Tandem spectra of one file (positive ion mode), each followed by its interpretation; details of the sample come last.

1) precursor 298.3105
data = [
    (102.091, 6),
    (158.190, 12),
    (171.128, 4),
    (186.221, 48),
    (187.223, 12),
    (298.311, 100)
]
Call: Ion formula C19H40NO+; adduct and structure open. It comes off at 7.6 min.
Ranked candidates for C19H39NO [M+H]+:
- N-decylnonanamide, CCCCCCCCCCNC(=O)CCCCCCCC (0.13)
- N-decyl-7-methyloctanamide, CCCCCCCCCCNC(=O)CCCCCC(C)C (0.07)
- none of these (0.80)
Peak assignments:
- 102.091 = C5H12NO+
- 158.190 = C10H24N+
- 186.221 = C12H28N+
- 298.311 = precursor

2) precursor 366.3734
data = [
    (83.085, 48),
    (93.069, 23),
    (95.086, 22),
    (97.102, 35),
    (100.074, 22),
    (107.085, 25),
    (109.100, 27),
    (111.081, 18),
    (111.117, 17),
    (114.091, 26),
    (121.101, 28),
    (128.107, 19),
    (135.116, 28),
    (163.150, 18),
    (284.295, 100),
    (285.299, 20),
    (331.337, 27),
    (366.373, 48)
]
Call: C24H48NO+; most likely C24H47NO as [M+H]+. No structure assigned. It comes off at 8.5 min.
Peak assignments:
- 83.085 = C6H11+
- 95.086 = C7H11+
- 97.102 = C7H13+
- 107.085 = C8H11+
- 109.100 = C8H13+
- 111.081 = C7H11O+
- 111.117 = C8H15+
- 114.091 = C6H12NO+
- 121.101 = C9H13+
- 128.107 = C7H14NO+
- 135.116 = C10H15+
- 284.295 = C18H38NO+
- 366.373 = precursor

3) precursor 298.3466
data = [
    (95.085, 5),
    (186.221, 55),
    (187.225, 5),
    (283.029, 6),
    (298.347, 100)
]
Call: Ion formula C20H44N+; adduct and structure open. It comes off at 8.5 min.
Peak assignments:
- 186.221 = C12H28N+
- 298.347 = precursor

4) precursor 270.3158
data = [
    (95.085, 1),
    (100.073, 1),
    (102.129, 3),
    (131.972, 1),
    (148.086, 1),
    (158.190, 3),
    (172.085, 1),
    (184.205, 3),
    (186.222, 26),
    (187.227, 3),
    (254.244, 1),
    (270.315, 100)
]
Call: Ion formula C18H40N+; adduct and structure open. Class: Organonitrogen compounds. It comes off at 7.6 min.
Peak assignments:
- 158.190 = C10H24N+
- 184.205 = C12H26N+
- 186.222 = C12H28N+
- 270.315 = precursor

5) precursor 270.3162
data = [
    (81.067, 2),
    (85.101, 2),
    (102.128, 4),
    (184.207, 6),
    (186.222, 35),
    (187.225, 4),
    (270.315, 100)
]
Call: Ion formula C18H40N+; adduct and structure open. Class: Organonitrogen compounds. It comes off at 8.1 min.
Peak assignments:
- 85.101 = C6H13+
- 102.128 = C6H16N+
- 184.207 = C12H26N+
- 186.222 = C12H28N+
- 270.315 = precursor

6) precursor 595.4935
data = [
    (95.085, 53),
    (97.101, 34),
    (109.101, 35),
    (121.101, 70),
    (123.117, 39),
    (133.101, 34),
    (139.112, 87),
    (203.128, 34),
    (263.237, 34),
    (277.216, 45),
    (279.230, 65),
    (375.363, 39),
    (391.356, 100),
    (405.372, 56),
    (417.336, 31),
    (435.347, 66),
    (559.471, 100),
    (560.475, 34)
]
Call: C36H67O6+; most likely C36H66O6 as [M+H]+. No structure assigned. It comes off at 7.7 min.
Ranked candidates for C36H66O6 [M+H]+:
- 13,24-dioxohexatriacontanedioic acid, O=C(O)CCCCCCCCCCCC(=O)CCCCCCCCCCC(=O)CCCCCCCCCCCC(=O)O (0.04)
- CCCCCCC(O)CC=CCCCCCCC(C(=O)O)C(=CCCCCCCCCO)CCCCCCCC(=O)O (0.03)
- none of these (0.93)
Peak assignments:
- 95.085 = C7H11+
- 97.101 = C7H13+
- 109.101 = C8H13+
- 121.101 = C9H13+
- 123.117 = C9H15+
- 133.101 = C10H13+
- 139.112 = C9H15O+
- 203.128 = C10H19O4+
- 263.237 = C18H31O+
- 277.216 = C18H29O2+
- 375.363 = C26H47O+
- 391.356 = C26H47O2+
- 405.372 = C27H49O2+
- 435.347 = C27H47O4+
- 559.471 = C36H63O4+

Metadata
Source: Homo sapiens
Mass spectrometer: maXis
Run details: material: blood plasma
Study: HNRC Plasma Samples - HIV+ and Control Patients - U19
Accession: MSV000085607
